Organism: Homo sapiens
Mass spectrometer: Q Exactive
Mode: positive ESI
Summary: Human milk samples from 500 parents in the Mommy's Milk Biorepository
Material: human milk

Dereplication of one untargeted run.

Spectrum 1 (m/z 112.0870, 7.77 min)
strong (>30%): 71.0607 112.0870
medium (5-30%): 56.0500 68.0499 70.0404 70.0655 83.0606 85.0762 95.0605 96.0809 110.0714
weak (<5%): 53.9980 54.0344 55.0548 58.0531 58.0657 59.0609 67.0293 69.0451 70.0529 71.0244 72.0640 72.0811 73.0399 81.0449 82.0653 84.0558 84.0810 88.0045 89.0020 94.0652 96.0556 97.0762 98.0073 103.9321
The ion is C5H10N3+.
Annotated peaks: m/z 54.0344 C3H4N+; m/z 56.0500 C3H6N+; m/z 58.0657 C3H8N+; m/z 59.0609 C2H7N2+; m/z 68.0499 C4H6N+; m/z 69.0451 C3H5N2+; m/z 70.0655 C4H8N+; m/z 71.0607 C3H7N2+; m/z 72.0811 C4H10N+; m/z 81.0449 C4H5N2+; m/z 83.0606 C4H7N2+; m/z 85.0762 C4H9N2+; m/z 95.0605 C5H7N2+; m/z 112.0870 C5H10N3+ (precursor)

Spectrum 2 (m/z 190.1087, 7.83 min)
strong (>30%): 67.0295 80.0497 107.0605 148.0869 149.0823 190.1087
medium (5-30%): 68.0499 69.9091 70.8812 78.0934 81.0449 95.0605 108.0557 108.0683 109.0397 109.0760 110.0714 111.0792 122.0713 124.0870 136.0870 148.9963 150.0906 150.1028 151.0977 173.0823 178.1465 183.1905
The ion is C9H12N5+.
Annotated peaks: m/z 67.0295 C3H3N2+; m/z 68.0499 C4H6N+; m/z 80.0497 C5H6N+; m/z 81.0449 C4H5N2+; m/z 95.0605 C5H7N2+; m/z 107.0605 C6H7N2+; m/z 108.0557 C5H6N3+; m/z 108.0683 C6H8N2+•; m/z 109.0760 C6H9N2+; m/z 110.0714 C5H8N3+; m/z 122.0713 C6H8N3+; m/z 124.0870 C6H10N3+; m/z 136.0870 C7H10N3+; m/z 148.0869 C8H10N3+; m/z 149.0823 C7H9N4+; m/z 150.0906 C7H10N4+•; m/z 150.1028 C8H12N3+; m/z 151.0977 C7H11N4+; m/z 173.0823 C9H9N4+; m/z 190.1087 C9H12N5+ (precursor)

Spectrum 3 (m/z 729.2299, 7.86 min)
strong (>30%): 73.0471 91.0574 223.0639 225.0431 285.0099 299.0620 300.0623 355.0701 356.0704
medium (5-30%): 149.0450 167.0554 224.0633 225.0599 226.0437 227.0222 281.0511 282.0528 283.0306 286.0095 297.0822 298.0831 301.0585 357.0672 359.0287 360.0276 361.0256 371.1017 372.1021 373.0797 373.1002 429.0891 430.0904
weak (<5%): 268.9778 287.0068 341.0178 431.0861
Unknown.

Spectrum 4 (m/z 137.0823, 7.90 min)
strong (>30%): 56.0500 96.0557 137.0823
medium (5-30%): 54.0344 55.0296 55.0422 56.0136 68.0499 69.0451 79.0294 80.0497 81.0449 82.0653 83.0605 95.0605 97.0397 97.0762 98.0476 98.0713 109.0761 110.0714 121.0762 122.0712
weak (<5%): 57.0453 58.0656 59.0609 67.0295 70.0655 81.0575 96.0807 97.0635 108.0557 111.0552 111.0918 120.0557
The ion is C6H9N4+.
Annotated peaks: m/z 54.0344 C3H4N+; m/z 55.0296 C2H3N2+; m/z 56.0500 C3H6N+; m/z 68.0499 C4H6N+; m/z 69.0451 C3H5N2+; m/z 79.0294 C4H3N2+; m/z 80.0497 C5H6N+; m/z 81.0449 C4H5N2+; m/z 82.0653 C5H8N+; m/z 83.0605 C4H7N2+; m/z 95.0605 C5H7N2+; m/z 96.0557 C4H6N3+; m/z 97.0762 C5H9N2+; m/z 98.0713 C4H8N3+; m/z 110.0714 C5H8N3+; m/z 137.0823 C6H9N4+ (precursor)

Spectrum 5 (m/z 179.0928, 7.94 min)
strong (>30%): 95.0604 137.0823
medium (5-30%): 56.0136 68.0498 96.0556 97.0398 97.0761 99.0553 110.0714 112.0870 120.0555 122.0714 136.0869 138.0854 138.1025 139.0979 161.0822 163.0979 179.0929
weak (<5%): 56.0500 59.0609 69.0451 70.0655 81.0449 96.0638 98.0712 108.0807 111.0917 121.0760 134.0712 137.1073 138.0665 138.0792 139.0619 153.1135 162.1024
The ion is C8H11N4O+.
Annotated peaks: m/z 56.0136 C2H2NO+; m/z 68.0498 C4H6N+; m/z 69.0451 C3H5N2+; m/z 95.0604 C5H7N2+; m/z 96.0556 C4H6N3+; m/z 97.0398 C4H5N2O+; m/z 97.0761 C5H9N2+; m/z 99.0553 C4H7N2O+; m/z 110.0714 C5H8N3+; m/z 112.0870 C5H10N3+; m/z 120.0555 C6H6N3+; m/z 121.0760 C7H9N2+; m/z 122.0714 C6H8N3+; m/z 136.0869 C7H10N3+; m/z 137.0823 C6H9N4+; m/z 138.0665 C6H8N3O+; m/z 161.0822 C8H9N4+; m/z 179.0929 C8H11N4O+ (precursor)

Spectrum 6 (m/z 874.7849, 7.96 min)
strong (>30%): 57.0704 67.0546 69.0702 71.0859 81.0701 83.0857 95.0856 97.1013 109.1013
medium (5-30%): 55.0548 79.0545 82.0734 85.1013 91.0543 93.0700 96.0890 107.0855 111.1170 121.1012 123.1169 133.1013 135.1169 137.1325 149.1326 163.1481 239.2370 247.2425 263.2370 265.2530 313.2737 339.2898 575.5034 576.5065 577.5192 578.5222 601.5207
Level 3: TG 52:3 | C55H100O6 | [M+NH4]+.
Annotated peaks: m/z 55.0548 C4H7+; m/z 57.0704 C4H9+; m/z 67.0546 C5H7+; m/z 69.0702 C5H9+; m/z 71.0859 C5H11+; m/z 79.0545 C6H7+; m/z 81.0701 C6H9+; m/z 83.0857 C6H11+; m/z 85.1013 C6H13+; m/z 91.0543 C7H7+; m/z 93.0700 C7H9+; m/z 95.0856 C7H11+; m/z 97.1013 C7H13+; m/z 107.0855 C8H11+; m/z 109.1013 C8H13+; m/z 111.1170 C8H15+; m/z 121.1012 C9H13+; m/z 123.1169 C9H15+; m/z 133.1013 C10H13+; m/z 135.1169 C10H15+; m/z 137.1325 C10H17+; m/z 149.1326 C11H17+; m/z 163.1481 C12H19+; m/z 239.2370 C16H31O+; m/z 247.2425 C18H31+; m/z 263.2370 C18H31O+; m/z 265.2530 C18H33O+; m/z 313.2737 C19H37O3+; m/z 339.2898 C21H39O3+; m/z 575.5034 C37H67O4+; m/z 577.5192 C37H69O4+; m/z 601.5207 C39H69O4+

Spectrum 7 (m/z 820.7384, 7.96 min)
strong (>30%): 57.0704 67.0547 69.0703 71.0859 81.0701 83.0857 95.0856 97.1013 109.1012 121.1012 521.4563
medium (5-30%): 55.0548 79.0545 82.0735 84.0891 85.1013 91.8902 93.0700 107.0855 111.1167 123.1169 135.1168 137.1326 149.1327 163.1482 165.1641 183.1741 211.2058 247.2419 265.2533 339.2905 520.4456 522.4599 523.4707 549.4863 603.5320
triacylglycerol; TG 48:2; C51H94O6; [M+NH4]+. Sum composition; the individual chains are not resolved.
Annotated peaks: m/z 55.0548 C4H7+; m/z 57.0704 C4H9+; m/z 67.0547 C5H7+; m/z 69.0703 C5H9+; m/z 71.0859 C5H11+; m/z 79.0545 C6H7+; m/z 81.0701 C6H9+; m/z 83.0857 C6H11+; m/z 85.1013 C6H13+; m/z 93.0700 C7H9+; m/z 95.0856 C7H11+; m/z 97.1013 C7H13+; m/z 107.0855 C8H11+; m/z 109.1012 C8H13+; m/z 111.1167 C8H15+; m/z 121.1012 C9H13+; m/z 123.1169 C9H15+; m/z 135.1168 C10H15+; m/z 137.1326 C10H17+; m/z 149.1327 C11H17+; m/z 163.1482 C12H19+; m/z 165.1641 C12H21+; m/z 183.1741 C12H23O+; m/z 211.2058 C14H27O+; m/z 247.2419 C18H31+; m/z 265.2533 C18H33O+; m/z 339.2905 C21H39O3+; m/z 521.4563 C33H61O4+

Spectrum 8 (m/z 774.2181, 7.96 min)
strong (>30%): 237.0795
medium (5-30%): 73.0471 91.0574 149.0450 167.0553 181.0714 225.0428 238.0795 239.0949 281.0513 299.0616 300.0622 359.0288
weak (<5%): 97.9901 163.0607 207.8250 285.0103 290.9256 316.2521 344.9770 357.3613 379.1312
Unknown.

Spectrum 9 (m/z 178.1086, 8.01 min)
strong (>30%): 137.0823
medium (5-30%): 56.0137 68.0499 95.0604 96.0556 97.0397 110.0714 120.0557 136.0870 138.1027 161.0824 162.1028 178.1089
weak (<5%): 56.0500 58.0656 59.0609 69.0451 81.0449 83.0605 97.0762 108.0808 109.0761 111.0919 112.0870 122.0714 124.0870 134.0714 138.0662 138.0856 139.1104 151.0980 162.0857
The ion is C8H12N5+.
Annotated peaks: m/z 68.0499 C4H6N+; m/z 95.0604 C5H7N2+; m/z 96.0556 C4H6N3+; m/z 97.0762 C5H9N2+; m/z 110.0714 C5H8N3+; m/z 111.0919 C6H11N2+; m/z 120.0557 C6H6N3+; m/z 122.0714 C6H8N3+; m/z 136.0870 C7H10N3+; m/z 137.0823 C6H9N4+; m/z 138.1027 C7H12N3+; m/z 161.0824 C8H9N4+; m/z 178.1089 C8H12N5+ (precursor)

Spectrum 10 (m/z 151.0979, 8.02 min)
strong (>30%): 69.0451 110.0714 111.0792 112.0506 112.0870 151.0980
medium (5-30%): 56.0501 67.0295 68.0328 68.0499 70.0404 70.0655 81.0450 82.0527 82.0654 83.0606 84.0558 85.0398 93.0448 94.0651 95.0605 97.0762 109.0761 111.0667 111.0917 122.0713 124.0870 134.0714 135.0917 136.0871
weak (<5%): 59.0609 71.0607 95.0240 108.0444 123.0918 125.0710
The ion is C7H11N4+.
Annotated peaks: m/z 56.0501 C3H6N+; m/z 59.0609 C2H7N2+; m/z 67.0295 C3H3N2+; m/z 68.0499 C4H6N+; m/z 69.0451 C3H5N2+; m/z 70.0655 C4H8N+; m/z 71.0607 C3H7N2+; m/z 81.0450 C4H5N2+; m/z 82.0654 C5H8N+; m/z 83.0606 C4H7N2+; m/z 84.0558 C3H6N3+; m/z 93.0448 C5H5N2+; m/z 94.0651 C6H8N+; m/z 95.0605 C5H7N2+; m/z 97.0762 C5H9N2+; m/z 109.0761 C6H9N2+; m/z 110.0714 C5H8N3+; m/z 111.0667 C4H7N4+; m/z 111.0917 C6H11N2+; m/z 112.0870 C5H10N3+; m/z 122.0713 C6H8N3+; m/z 124.0870 C6H10N3+; m/z 134.0714 C7H8N3+; m/z 151.0980 C7H11N4+ (precursor)

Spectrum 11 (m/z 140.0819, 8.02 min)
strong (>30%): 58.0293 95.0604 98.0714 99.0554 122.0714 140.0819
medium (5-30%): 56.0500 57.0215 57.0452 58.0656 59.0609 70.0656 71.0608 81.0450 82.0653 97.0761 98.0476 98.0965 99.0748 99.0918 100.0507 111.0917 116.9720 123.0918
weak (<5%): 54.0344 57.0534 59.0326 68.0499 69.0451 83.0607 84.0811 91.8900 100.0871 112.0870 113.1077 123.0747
The ion is C6H10N3O+.
Annotated peaks: m/z 56.0500 C3H6N+; m/z 57.0452 C2H5N2+; m/z 58.0293 C2H4NO+; m/z 58.0656 C3H8N+; m/z 59.0609 C2H7N2+; m/z 70.0656 C4H8N+; m/z 71.0608 C3H7N2+; m/z 81.0450 C4H5N2+; m/z 82.0653 C5H8N+; m/z 95.0604 C5H7N2+; m/z 97.0761 C5H9N2+; m/z 98.0714 C4H8N3+; m/z 99.0554 C4H7N2O+; m/z 100.0507 C3H6N3O+; m/z 122.0714 C6H8N3+; m/z 140.0819 C6H10N3O+ (precursor)

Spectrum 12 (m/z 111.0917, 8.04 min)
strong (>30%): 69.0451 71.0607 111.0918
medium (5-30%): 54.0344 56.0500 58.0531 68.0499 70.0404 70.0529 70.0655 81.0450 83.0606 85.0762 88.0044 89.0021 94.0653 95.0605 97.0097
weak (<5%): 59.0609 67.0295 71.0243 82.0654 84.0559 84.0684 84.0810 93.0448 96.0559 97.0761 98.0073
The ion is C6H11N2+. May be an in-source fragment of 10.
Annotated peaks: m/z 54.0344 C3H4N+; m/z 56.0500 C3H6N+; m/z 59.0609 C2H7N2+; m/z 68.0499 C4H6N+; m/z 69.0451 C3H5N2+; m/z 70.0655 C4H8N+; m/z 71.0607 C3H7N2+; m/z 81.0450 C4H5N2+; m/z 83.0606 C4H7N2+; m/z 85.0762 C4H9N2+; m/z 94.0653 C6H8N+; m/z 95.0605 C5H7N2+; m/z 111.0918 C6H11N2+ (precursor)

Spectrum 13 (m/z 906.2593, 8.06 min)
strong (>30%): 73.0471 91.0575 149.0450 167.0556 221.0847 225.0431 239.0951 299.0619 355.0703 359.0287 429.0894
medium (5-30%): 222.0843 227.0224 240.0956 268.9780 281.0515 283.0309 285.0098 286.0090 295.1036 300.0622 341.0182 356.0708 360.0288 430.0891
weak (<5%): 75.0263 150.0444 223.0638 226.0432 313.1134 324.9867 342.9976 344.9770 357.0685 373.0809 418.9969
Unknown.

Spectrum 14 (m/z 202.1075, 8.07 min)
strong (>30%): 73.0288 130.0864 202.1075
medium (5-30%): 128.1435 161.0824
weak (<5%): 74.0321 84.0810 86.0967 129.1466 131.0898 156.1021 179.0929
The ion is C9H16NO4+.
Annotated peaks: m/z 73.0288 C3H5O2+; m/z 130.0864 C6H12NO2+; m/z 202.1075 C9H16NO4+ (precursor)

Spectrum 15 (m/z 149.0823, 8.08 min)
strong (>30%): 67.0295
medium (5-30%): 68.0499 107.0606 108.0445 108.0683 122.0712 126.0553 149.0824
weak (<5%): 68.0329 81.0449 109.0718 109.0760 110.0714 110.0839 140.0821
The ion is C7H9N4+.
Annotated peaks: m/z 67.0295 C3H3N2+; m/z 68.0499 C4H6N+; m/z 107.0606 C6H7N2+; m/z 108.0683 C6H8N2+•; m/z 122.0712 C6H8N3+; m/z 149.0824 C7H9N4+ (precursor)

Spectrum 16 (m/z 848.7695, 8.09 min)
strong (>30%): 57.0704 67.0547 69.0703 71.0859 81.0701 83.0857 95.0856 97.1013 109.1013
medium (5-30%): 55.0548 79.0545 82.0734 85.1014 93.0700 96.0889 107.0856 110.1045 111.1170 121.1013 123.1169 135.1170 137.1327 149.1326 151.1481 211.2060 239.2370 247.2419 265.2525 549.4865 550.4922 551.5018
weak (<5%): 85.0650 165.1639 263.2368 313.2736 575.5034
Tentative composition C53H102NO6+.
Annotated peaks: m/z 55.0548 C4H7+; m/z 57.0704 C4H9+; m/z 67.0547 C5H7+; m/z 69.0703 C5H9+; m/z 71.0859 C5H11+; m/z 79.0545 C6H7+; m/z 81.0701 C6H9+; m/z 83.0857 C6H11+; m/z 85.0650 C5H9O+; m/z 85.1014 C6H13+; m/z 93.0700 C7H9+; m/z 95.0856 C7H11+; m/z 97.1013 C7H13+; m/z 107.0856 C8H11+; m/z 109.1013 C8H13+; m/z 111.1170 C8H15+; m/z 121.1013 C9H13+; m/z 123.1169 C9H15+; m/z 135.1170 C10H15+; m/z 137.1327 C10H17+; m/z 149.1326 C11H17+; m/z 151.1481 C11H19+; m/z 165.1639 C12H21+; m/z 211.2060 C14H27O+; m/z 239.2370 C16H31O+; m/z 247.2419 C18H31+; m/z 263.2368 C18H31O+; m/z 265.2525 C18H33O+; m/z 313.2736 C19H37O3+; m/z 575.5034 C37H67O4+

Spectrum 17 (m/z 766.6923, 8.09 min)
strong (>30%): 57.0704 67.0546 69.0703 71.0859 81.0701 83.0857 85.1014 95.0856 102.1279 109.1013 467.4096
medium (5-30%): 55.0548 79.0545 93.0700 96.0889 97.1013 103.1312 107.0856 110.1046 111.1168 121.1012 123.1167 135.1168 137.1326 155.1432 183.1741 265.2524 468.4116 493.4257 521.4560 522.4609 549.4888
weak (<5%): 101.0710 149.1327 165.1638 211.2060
The ion is C47H92NO6+. Likely class: Glycerolipids.
Annotated peaks: m/z 55.0548 C4H7+; m/z 57.0704 C4H9+; m/z 67.0546 C5H7+; m/z 69.0703 C5H9+; m/z 71.0859 C5H11+; m/z 79.0545 C6H7+; m/z 81.0701 C6H9+; m/z 83.0857 C6H11+; m/z 85.1014 C6H13+; m/z 93.0700 C7H9+; m/z 95.0856 C7H11+; m/z 97.1013 C7H13+; m/z 107.0856 C8H11+; m/z 109.1013 C8H13+; m/z 111.1168 C8H15+; m/z 121.1012 C9H13+; m/z 123.1167 C9H15+; m/z 135.1168 C10H15+; m/z 137.1326 C10H17+; m/z 149.1327 C11H17+; m/z 155.1432 C10H19O+; m/z 165.1638 C12H21+; m/z 183.1741 C12H23O+; m/z 211.2060 C14H27O+; m/z 265.2524 C18H33O+; m/z 467.4096 C29H55O4+; m/z 493.4257 C31H57O4+; m/z 521.4560 C33H61O4+; m/z 549.4888 C35H65O4+

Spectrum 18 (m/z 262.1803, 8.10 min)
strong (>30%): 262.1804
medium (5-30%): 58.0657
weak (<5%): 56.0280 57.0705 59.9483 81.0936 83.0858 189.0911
The ion is C16H24NO2+.
Annotated peaks: m/z 57.0705 C4H9+; m/z 58.0657 C3H8N+; m/z 83.0858 C6H11+; m/z 189.0911 C12H13O2+; m/z 262.1804 C16H24NO2+ (precursor)
